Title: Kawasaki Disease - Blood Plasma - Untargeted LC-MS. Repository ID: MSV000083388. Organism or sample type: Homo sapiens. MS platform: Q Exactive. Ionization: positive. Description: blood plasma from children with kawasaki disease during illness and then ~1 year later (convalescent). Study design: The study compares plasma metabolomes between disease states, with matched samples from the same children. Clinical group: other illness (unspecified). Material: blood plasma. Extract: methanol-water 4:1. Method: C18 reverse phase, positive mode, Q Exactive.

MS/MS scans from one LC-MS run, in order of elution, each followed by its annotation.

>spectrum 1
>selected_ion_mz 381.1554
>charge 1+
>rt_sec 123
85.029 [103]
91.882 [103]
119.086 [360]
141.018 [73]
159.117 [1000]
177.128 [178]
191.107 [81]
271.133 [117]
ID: Composition C19H25O8+; not identified further.
Assigned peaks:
  85.029 C4H5O2+
  119.086 C9H11+
  141.018 C6H5O4+
  159.117 C12H15+
  177.128 C12H17O+
  191.107 C12H15O2+
  271.133 C17H19O3+

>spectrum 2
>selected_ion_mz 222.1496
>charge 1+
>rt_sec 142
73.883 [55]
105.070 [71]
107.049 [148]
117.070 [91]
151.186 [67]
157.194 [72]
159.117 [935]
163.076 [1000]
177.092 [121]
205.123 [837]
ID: Composition C13H20NO2+; not identified further. Class: Phenylpropanoic acids.
Assigned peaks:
  105.070 C8H9+
  107.049 C7H7O+
  117.070 C9H9+
  159.117 C12H15+
  163.076 C10H11O2+
  177.092 C11H13O2+
  205.123 C13H17O2+

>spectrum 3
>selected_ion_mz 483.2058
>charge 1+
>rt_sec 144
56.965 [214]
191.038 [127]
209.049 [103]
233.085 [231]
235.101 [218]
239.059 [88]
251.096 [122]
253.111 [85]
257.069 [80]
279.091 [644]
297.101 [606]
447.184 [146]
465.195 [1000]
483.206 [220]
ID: Formula C24H34O8S ([M+H]+), rings plus double bonds: 8. No structure assigned.
Assigned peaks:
  191.038 C7H11O4S+
  209.049 C7H13O5S+
  233.085 C10H17O4S+
  235.101 C10H19O4S+
  239.059 C8H15O6S+
  251.096 C10H19O5S+
  253.111 C10H21O5S+
  257.069 C8H17O7S+
  279.091 C11H19O6S+
  297.101 C11H21O7S+
  447.184 C24H31O6S+
  465.195 C24H33O7S+
  483.206 C24H35O8S+ (precursor)

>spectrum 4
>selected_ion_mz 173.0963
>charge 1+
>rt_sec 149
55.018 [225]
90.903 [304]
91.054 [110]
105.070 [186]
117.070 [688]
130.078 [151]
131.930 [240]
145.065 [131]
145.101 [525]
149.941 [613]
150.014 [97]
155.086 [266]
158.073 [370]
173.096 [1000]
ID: Composition C12H13O+; not identified further. May be an in-source fragment.
Assigned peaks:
  55.018 C3H3O+
  91.054 C7H7+
  105.070 C8H9+
  117.070 C9H9+
  130.078 C10H10+•
  145.065 C10H9O+
  145.101 C11H13+
  155.086 C12H11+
  158.073 C11H10O+•
  173.096 C12H13O+ (precursor)

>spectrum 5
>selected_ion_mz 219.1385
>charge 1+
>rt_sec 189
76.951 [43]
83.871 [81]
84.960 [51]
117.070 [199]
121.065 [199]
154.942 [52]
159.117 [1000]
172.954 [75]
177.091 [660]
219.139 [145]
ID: Composition C14H19O2+; not identified further.
Assigned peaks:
  117.070 C9H9+
  121.065 C8H9O+
  159.117 C12H15+
  177.091 C11H13O2+
  219.139 C14H19O2+ (precursor)

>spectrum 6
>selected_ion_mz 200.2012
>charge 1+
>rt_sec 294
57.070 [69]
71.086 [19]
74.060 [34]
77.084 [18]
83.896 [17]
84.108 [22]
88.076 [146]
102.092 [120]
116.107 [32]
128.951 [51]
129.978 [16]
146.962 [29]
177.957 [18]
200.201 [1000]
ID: Likely formula C12H25NO ([M+H]+, ion C12H26NO+). Class: Fatty Acyls.
Possible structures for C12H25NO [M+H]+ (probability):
  Dodecanamide, CCCCCCCCCCCC(N)=O: 38%
  N,N-Dimethyldecanamide, CCCCCCCCCC(=O)N(C)C: 6%
  something else: 56%
Assigned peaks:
  57.070 C4H9+
  71.086 C5H11+
  74.060 C3H8NO+
  88.076 C4H10NO+
  102.092 C5H12NO+
  116.107 C6H14NO+
  200.201 C12H26NO+ (precursor)

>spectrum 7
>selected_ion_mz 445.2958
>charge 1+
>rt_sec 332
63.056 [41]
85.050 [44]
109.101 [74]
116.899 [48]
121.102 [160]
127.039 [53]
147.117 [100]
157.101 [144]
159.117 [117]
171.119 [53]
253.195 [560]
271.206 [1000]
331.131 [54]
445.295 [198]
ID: Likely formula C27H40O5 ([M+H]+, ion C27H41O5+). Class: Steroids and steroid derivatives.
Assigned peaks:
  109.101 C8H13+
  121.102 C9H13+
  127.039 C6H7O3+
  147.117 C11H15+
  157.101 C12H13+
  159.117 C12H15+
  253.195 C19H25+
  271.206 C19H27O+
  445.295 C27H41O5+ (precursor)

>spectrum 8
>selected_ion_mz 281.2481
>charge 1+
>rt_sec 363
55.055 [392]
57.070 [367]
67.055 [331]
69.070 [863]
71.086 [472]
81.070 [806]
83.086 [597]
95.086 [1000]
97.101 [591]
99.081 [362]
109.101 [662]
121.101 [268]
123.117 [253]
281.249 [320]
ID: Composition C18H33O2+; not identified further. Class: Fatty Acyls.
Assigned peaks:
  55.055 C4H7+
  57.070 C4H9+
  67.055 C5H7+
  69.070 C5H9+
  71.086 C5H11+
  81.070 C6H9+
  83.086 C6H11+
  95.086 C7H11+
  97.101 C7H13+
  99.081 C6H11O+
  109.101 C8H13+
  121.101 C9H13+
  123.117 C9H15+
  281.249 C18H33O2+ (precursor)

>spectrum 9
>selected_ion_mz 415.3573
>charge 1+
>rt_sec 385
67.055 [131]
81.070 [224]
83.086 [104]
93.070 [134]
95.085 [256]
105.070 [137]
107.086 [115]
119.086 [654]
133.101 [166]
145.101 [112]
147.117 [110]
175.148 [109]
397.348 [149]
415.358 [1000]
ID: Composition C28H47O2+; not identified further.
Assigned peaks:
  67.055 C5H7+
  81.070 C6H9+
  83.086 C6H11+
  93.070 C7H9+
  95.085 C7H11+
  105.070 C8H9+
  107.086 C8H11+
  119.086 C9H11+
  133.101 C10H13+
  145.101 C11H13+
  147.117 C11H15+
  175.148 C13H19+
  397.348 C28H45O+
  415.358 C28H47O2+ (precursor)

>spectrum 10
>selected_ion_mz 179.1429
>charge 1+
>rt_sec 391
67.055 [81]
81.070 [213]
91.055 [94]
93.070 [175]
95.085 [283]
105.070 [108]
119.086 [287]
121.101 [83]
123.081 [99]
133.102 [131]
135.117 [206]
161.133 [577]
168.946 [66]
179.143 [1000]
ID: Composition C12H19O+; not identified further.
Possible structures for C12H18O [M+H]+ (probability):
  2-(cyclohexen-1-yl)cyclohexan-1-one, O=C1CCCCC1C1=CCCCC1: 11%
  something else: 89%
Assigned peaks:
  67.055 C5H7+
  81.070 C6H9+
  91.055 C7H7+
  93.070 C7H9+
  95.085 C7H11+
  105.070 C8H9+
  119.086 C9H11+
  121.101 C9H13+
  123.081 C8H11O+
  133.102 C10H13+
  135.117 C10H15+
  161.133 C12H17+
  179.143 C12H19O+ (precursor)
